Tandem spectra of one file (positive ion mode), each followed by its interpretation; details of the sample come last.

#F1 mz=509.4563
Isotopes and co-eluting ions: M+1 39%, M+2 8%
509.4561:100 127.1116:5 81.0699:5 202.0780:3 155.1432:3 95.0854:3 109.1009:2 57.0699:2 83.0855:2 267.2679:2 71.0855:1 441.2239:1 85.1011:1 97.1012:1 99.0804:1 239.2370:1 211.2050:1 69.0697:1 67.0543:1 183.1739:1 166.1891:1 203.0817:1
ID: Best ion formula, uncertain: C32H61O4+. tR 565 s. CE 23.
Assigned peaks: 509.4561: C32H61O4+ precursor | 267.2679: C18H35O+ | 239.2370: C16H31O+ | 211.2050: C14H27O+ | 183.1739: C12H23O+ | 155.1432: C10H19O+ | 127.1116: C8H15O+ | 109.1009: C8H13+ | 99.0804: C6H11O+ | 97.1012: C7H13+ | 95.0854: C7H11+ | 85.1011: C6H13+ | 83.0855: C6H11+ | 81.0699: C6H9+ | 71.0855: C5H11+ | 69.0697: C5H9+ | 67.0543: C5H7+ | 57.0699: C4H9+

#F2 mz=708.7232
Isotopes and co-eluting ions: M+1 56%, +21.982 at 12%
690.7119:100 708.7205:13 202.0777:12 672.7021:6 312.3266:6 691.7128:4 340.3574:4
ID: Ion C46H94NO3+, likely [M+H]+ of C46H93NO3; structure open. Likely class: Sphingolipids. Estimated probability 0.95. tR 622 s. CE 23.
Assigned peaks: 708.7205: C46H94NO3+ precursor | 690.7119: C46H92NO2+ loss of H2O | 672.7021: C46H90NO+ loss of 2 H2O | 340.3574: C22H46NO+ | 312.3266: C20H42NO+

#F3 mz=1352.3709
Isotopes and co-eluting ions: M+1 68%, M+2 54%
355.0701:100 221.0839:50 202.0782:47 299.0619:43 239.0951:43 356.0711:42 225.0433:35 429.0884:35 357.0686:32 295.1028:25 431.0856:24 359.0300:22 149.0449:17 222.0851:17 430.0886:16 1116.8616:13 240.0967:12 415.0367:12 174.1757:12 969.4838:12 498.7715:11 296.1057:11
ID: No annotation. tR 663 s. CE 23.

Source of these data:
Source: Homo sapiens
Mass spectrometer: Thermo Orbitrap Exploris 240
Preparation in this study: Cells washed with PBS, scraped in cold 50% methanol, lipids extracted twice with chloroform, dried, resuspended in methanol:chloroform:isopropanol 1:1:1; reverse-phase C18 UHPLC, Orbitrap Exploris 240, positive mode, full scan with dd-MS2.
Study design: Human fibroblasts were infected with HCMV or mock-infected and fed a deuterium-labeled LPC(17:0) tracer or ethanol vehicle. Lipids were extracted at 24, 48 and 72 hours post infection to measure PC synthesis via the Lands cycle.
Run details: time: 24 hours post infection; strain: HFF-hTERT fibroblasts; treatment: HCMV infection (TB40/E-GFP); material: cultured fibroblast cells
Study: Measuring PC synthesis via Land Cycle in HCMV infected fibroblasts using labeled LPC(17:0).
